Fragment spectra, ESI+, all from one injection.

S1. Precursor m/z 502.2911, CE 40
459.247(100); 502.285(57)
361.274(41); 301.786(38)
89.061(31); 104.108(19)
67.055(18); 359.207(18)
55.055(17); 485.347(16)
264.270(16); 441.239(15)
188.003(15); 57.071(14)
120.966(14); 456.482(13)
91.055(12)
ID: Lipid: LPE 20:4 (C25H44NO7P, [M+H]+). The chain is known only by its carbons and double bonds. RT = 100 s.
Peak formulas, by exact mass: 55.055 C4H7+; 57.071 C4H9+; 67.055 C5H7+; 91.055 C7H7+; 264.270 C18H34N+

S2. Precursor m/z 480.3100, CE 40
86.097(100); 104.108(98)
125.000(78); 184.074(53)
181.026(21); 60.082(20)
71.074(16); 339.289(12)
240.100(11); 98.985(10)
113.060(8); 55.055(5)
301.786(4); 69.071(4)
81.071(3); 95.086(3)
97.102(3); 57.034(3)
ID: The ion is C23H47NO7P+. Class: Glycerophospholipids. (p = 1.00). RT = 106 s.
Peak formulas, by exact mass: 55.055 C4H7+; 60.082 C3H10N+; 86.097 C5H12N+; 98.985 H4O4P+; 104.108 C5H14NO+; 113.060 C6H9O2+; 125.000 C2H6O4P+; 184.074 C5H15NO4P+; 240.100 C8H19NO5P+

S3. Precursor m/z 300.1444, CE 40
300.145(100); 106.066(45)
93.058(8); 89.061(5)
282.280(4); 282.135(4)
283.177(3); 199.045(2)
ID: Formula C14H21NO6 ([M+H]+), rings plus double bonds: 5. No structure assigned. RT = 112 s.
Peak formulas, by exact mass: 89.061 C4H9O2+; 93.058 C6H7N+•; 106.066 C7H8N+ loss of C7H14O6; 282.135 C14H20NO5+ loss of H2O; 300.145 C14H22NO6+ precursor

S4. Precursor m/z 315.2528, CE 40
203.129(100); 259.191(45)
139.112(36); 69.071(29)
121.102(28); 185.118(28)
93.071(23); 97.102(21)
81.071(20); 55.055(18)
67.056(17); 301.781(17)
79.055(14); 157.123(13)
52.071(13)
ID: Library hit: Dibutyl sebacate; C18H34O4; [M+H]+; CCCCOC(=O)CCCCCCCCC(=O)OCCCC. Isomers are not excluded. (Lipids and lipid-like molecules > Fatty Acyls). RT = 109 s.
Peak formulas, by exact mass: 55.055 C4H7+; 67.056 C5H7+; 69.071 C5H9+; 79.055 C6H7+; 81.071 C6H9+; 93.071 C7H9+; 97.102 C7H13+; 121.102 C9H13+ loss of C9H22O4; 139.112 C9H15O+ loss of C9H20O3; 157.123 C9H17O2+ loss of C9H18O2; 185.118 C10H17O3+ loss of C8H18O; 203.129 C10H19O4+ loss of C8H16; 259.191 C14H27O4+ loss of C4H8

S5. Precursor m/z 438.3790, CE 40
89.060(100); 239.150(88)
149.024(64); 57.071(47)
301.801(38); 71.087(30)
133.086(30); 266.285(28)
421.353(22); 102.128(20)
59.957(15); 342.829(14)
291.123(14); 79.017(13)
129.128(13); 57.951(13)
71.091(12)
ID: Ion C23H52NO6+, likely [M+NH4]+ of C23H48O6; structure open. Class: Organooxygen compounds. (p = 0.97). RT = 114 s.
Chance of each structure for C23H48O6 [M+NH4]+: 2-[2-[2-[2-(2-tridecoxyethoxy)ethoxy]ethoxy]ethoxy]ethanol, CCCCCCCCCCCCCOCCOCCOCCOCCOCCO 0.43; something else 0.57
Peak formulas, by exact mass: 57.071 C4H9+; 71.087 C5H11+; 79.017 C5H3O+; 129.128 C8H17O+; 239.150 C10H23O6+ loss of C13H29N

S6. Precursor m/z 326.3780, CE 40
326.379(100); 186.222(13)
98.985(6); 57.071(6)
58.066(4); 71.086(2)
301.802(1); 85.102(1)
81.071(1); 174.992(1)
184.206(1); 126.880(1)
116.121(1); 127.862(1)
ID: Didecyl-dimethylammonium, CCCCCCCCCC[N+](C)(C)CCCCCCCCCC or a close isomer (C22H48N, [M]+). (p = 0.94). RT = 116 s.
Chance of each structure for C22H48N [M]+: Didecyl-dimethylammonium, CCCCCCCCCC[N+](C)(C)CCCCCCCCCC 0.94; something else 0.06
Peak formulas, by exact mass: 57.071 C4H9+; 58.066 C3H8N+; 71.086 C5H11+; 85.102 C6H13+; 184.206 C12H26N+ loss of C10H22; 186.222 C12H28N+ loss of C10H20; 326.379 C22H48N+ precursor

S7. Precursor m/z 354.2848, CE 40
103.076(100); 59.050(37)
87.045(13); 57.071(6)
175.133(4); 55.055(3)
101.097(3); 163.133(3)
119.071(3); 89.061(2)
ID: Ion C17H40NO6+, likely [M+NH4]+ of C17H36O6; structure open. Class: Organooxygen compounds. (p = 0.95). RT = 116 s.
Chance of each structure for C17H36O6 [M+NH4]+: CCCCOCCOCCOCOCCOCCOCCCC 0.38; something else 0.62
Peak formulas, by exact mass: 57.071 C4H9+; 59.050 C3H7O+; 87.045 C4H7O2+; 103.076 C5H11O2+; 175.133 C9H19O3+ loss of C8H21NO3

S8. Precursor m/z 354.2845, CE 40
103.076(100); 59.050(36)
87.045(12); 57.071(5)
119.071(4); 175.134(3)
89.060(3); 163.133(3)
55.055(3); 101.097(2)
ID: Ion C17H40NO6+, likely [M+NH4]+ of C17H36O6; structure open. Class: Organooxygen compounds. (p = 0.95). RT = 99 s.
Chance of each structure for C17H36O6 [M+NH4]+: CCCCOCCOCCOCOCCOCCOCCCC 0.38; something else 0.62
Peak formulas, by exact mass: 57.071 C4H9+; 59.050 C3H7O+; 87.045 C4H7O2+; 103.076 C5H11O2+

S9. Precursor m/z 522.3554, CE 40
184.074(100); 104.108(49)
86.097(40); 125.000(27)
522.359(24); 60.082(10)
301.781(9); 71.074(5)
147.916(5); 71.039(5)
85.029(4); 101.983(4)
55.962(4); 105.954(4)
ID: Level 3: LPC 18:1 | C26H52NO7P | [M+H]+. The chain is known only by its carbons and double bonds. RT = 111 s.
Peak formulas, by exact mass: 60.082 C3H10N+; 85.029 C4H5O2+; 86.097 C5H12N+; 101.983 C2NO4+; 104.108 C5H14NO+; 125.000 C2H6O4P+; 184.074 C5H15NO4P+; 522.359 C26H53NO7P+ precursor

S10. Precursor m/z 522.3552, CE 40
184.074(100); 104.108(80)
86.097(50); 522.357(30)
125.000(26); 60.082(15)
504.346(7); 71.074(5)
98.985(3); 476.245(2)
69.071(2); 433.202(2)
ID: Lipid: LPC 18:1 (C26H52NO7P, [M+H]+). RT = 106 s.
Peak formulas, by exact mass: 60.082 C3H10N+; 86.097 C5H12N+; 104.108 C5H14NO+; 125.000 C2H6O4P+; 184.074 C5H15NO4P+; 522.357 C26H53NO7P+ precursor

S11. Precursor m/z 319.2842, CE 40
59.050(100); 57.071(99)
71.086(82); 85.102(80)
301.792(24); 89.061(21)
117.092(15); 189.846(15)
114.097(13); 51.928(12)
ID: Ion C18H39O4+, likely [M+H]+ of C18H38O4; structure open. (p = 0.96). RT = 117 s.
Peak formulas, by exact mass: 57.071 C4H9+; 59.050 C3H7O+; 71.086 C5H11+; 85.102 C6H13+; 117.092 C6H13O2+

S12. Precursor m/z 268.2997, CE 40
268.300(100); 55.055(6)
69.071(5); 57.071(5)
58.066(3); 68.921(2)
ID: The ion is C18H38N+. (p = 1.00). RT = 112 s.
Chance of each structure for C18H37N [M+H]+: N,N-dimethylhexadec-4-en-1-amine, CCCCCCCCCCCC=CCCCN(C)C 0.13; something else 0.87
Peak formulas, by exact mass: 55.055 C4H7+; 57.071 C4H9+; 58.066 C3H8N+; 69.071 C5H9+ loss of C13H29N; 268.300 C18H38N+ precursor

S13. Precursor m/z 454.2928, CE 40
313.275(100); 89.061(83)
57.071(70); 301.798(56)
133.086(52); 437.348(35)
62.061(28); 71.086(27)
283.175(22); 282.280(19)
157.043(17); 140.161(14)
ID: Level 3: LPE 16:0 | C21H44NO7P | [M+H]+. RT = 96 s.
Peak formulas, by exact mass: 57.071 C4H9+; 62.061 C2H8NO+; 71.086 C5H11+; 89.061 C4H9O2+; 133.086 C6H13O3+; 313.275 C19H37O3+ loss of C2H8NO4P

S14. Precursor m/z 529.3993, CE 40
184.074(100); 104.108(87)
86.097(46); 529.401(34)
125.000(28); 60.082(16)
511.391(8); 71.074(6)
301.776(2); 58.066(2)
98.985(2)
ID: Formula only (level 4): ion C32H53N2O4+; adduct uncertain. RT = 96 s.
Peak formulas, by exact mass: 60.082 C3H10N+; 86.097 C5H12N+; 104.108 C5H14NO+; 184.074 C9H12O4+•; 511.391 C32H51N2O3+ loss of H2O; 529.401 C32H53N2O4+ precursor

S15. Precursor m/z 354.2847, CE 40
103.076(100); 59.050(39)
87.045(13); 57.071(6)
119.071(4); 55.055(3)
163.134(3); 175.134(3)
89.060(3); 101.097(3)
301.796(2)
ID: Ion C17H40NO6+, likely [M+NH4]+ of C17H36O6; structure open. (p = 0.95). RT = 107 s.
Chance of each structure for C17H36O6 [M+NH4]+: CCCCOCCOCCOCOCCOCCOCCCC 0.38; something else 0.62
Peak formulas, by exact mass: 57.071 C4H9+; 59.050 C3H7O+; 87.045 C4H7O2+; 103.076 C5H11O2+

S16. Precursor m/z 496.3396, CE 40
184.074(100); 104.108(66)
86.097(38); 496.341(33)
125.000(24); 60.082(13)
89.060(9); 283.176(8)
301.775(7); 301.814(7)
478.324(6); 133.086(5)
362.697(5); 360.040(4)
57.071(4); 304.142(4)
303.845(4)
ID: Lipid: LPC 16:0 (C24H50NO7P, [M+H]+). The spectrum gives chain length, not branching or attachment site. RT = 97 s.
Peak formulas, by exact mass: 57.071 C4H9+; 60.082 C3H10N+; 86.097 C5H12N+; 104.108 C5H14NO+; 125.000 C2H6O4P+; 184.074 C5H15NO4P+; 496.341 C24H51NO7P+ precursor

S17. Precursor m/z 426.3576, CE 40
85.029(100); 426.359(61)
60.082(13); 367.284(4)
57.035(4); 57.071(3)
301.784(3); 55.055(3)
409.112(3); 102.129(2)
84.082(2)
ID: The ion is C25H48NO4+. (p = 1.00). RT = 111 s.
Peak formulas, by exact mass: 60.082 C3H10N+; 85.029 C4H5O2+; 426.359 C25H48NO4+ precursor

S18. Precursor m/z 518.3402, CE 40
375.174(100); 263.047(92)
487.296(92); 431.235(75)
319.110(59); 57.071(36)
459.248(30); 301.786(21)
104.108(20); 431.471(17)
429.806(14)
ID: No confident match or formula. RT = 98 s

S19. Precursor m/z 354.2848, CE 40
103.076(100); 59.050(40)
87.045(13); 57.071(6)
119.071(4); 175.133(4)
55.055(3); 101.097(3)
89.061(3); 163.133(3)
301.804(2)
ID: Ion C17H40NO6+, likely [M+NH4]+ of C17H36O6; structure open. Class: Organooxygen compounds. (p = 0.95). RT = 94 s.
Chance of each structure for C17H36O6 [M+NH4]+: CCCCOCCOCCOCOCCOCCOCCCC 0.38; something else 0.62
Peak formulas, by exact mass: 57.071 C4H9+; 59.050 C3H7O+; 87.045 C4H7O2+; 103.076 C5H11O2+

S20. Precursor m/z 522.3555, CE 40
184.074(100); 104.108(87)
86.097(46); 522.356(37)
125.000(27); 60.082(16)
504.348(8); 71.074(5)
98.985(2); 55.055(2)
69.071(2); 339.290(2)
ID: Lipid: LPC 18:1 (C26H52NO7P, [M+H]+). Double-bond position and branching are not determined. RT = 102 s.
Peak formulas, by exact mass: 60.082 C3H10N+; 86.097 C5H12N+; 104.108 C5H14NO+; 125.000 C2H6O4P+; 184.074 C5H15NO4P+; 504.348 C26H51NO6P+ loss of H2O; 522.356 C26H53NO7P+ precursor

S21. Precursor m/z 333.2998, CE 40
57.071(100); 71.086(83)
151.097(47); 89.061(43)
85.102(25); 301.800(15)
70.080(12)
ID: The ion is C19H41O4+. Class: Organooxygen compounds. (p = 1.00). RT = 113 s.
Peak formulas, by exact mass: 57.071 C4H9+; 71.086 C5H11+; 85.102 C6H13+; 151.097 C6H15O4+ loss of C13H26

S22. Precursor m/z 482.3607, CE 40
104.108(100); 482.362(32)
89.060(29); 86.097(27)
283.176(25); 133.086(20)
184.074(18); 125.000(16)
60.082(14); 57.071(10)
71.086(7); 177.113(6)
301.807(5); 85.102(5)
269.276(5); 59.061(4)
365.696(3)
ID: [M+H]+ of C24H52NO6P. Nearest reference: LPC O-16:0; the fit is partial. (ether lysophosphatidylcholine). RT = 114 s.
Peak formulas, by exact mass: 57.071 C4H9+; 60.082 C3H10N+; 71.086 C5H11+; 85.102 C6H13+; 86.097 C5H12N+; 104.108 C5H14NO+; 125.000 C2H6O4P+; 184.074 C5H15NO4P+; 482.362 C24H53NO6P+ precursor

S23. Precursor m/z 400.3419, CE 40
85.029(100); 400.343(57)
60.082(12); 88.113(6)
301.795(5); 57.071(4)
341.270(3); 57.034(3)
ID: The ion is C23H46NO4+. Class: Fatty Acyls. (p = 1.00). RT = 101 s.
Peak formulas, by exact mass: 60.082 C3H10N+; 85.029 C4H5O2+; 88.113 C5H14N+; 400.343 C23H46NO4+ precursor

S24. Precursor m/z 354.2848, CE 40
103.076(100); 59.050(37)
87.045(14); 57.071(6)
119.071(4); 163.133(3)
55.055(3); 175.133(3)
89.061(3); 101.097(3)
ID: Ion C17H40NO6+, likely [M+NH4]+ of C17H36O6; structure open. Class: Organooxygen compounds. (p = 0.95). RT = 103 s.
Chance of each structure for C17H36O6 [M+NH4]+: CCCCOCCOCCOCOCCOCCOCCCC 0.38; something else 0.62
Peak formulas, by exact mass: 57.071 C4H9+; 59.050 C3H7O+; 87.045 C4H7O2+; 103.076 C5H11O2+; 119.071 C5H11O3+

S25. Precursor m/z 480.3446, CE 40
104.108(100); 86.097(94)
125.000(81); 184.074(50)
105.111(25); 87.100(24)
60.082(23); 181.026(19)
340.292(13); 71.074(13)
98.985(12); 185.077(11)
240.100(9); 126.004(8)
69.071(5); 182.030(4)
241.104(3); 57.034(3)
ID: Ion C24H51NO6P+, likely [M+H]+ of C24H50NO6P; structure open. Class: Glycerophospholipids. (p = 0.94). RT = 103 s.
Peak formulas, by exact mass: 60.082 C3H10N+; 69.071 C5H9+; 86.097 C5H12N+; 98.985 H4O4P+; 104.108 C5H14NO+; 125.000 C2H6O4P+; 181.026 C5H10O5P+; 184.074 C5H15NO4P+; 240.100 C8H19NO5P+

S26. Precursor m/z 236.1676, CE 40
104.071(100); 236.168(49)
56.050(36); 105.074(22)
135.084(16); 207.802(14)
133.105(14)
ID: Not annotated. RT = 109 s

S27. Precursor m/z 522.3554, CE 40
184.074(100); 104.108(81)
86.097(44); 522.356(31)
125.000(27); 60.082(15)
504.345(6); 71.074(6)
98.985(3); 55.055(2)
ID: lysophosphatidylcholine; LPC 18:1; C26H52NO7P; [M+H]+. RT = 98 s.
Peak formulas, by exact mass: 60.082 C3H10N+; 86.097 C5H12N+; 104.108 C5H14NO+; 125.000 C2H6O4P+; 184.074 C5H15NO4P+; 522.356 C26H53NO7P+ precursor

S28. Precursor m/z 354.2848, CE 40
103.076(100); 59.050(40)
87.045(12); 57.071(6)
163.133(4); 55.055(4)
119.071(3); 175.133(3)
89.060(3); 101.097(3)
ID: Ion C17H40NO6+, likely [M+NH4]+ of C17H36O6; structure open. (p = 0.95). RT = 111 s.
Chance of each structure for C17H36O6 [M+NH4]+: CCCCOCCOCCOCOCCOCCOCCCC 0.38; something else 0.62
Peak formulas, by exact mass: 57.071 C4H9+; 59.050 C3H7O+; 87.045 C4H7O2+; 103.076 C5H11O2+

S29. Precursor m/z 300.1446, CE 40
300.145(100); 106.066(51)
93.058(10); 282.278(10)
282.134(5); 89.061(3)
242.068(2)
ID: Level 4: C14H21NO6 | [M+H]+. RT = 107 s.
Peak formulas, by exact mass: 89.061 C4H9O2+; 93.058 C6H7N+•; 106.066 C7H8N+ loss of C7H14O6; 242.068 C10H12NO6+ loss of C4H10; 282.134 C14H20NO5+ loss of H2O; 300.145 C14H22NO6+ precursor

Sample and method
Source: Homo sapiens
MS platform: Thermo Q Exactive HF hybrid Orbitrap
Time: 4 days
Strain: A549
Treatment: mock infection (DMEM only)
Material: A549 cells
Title: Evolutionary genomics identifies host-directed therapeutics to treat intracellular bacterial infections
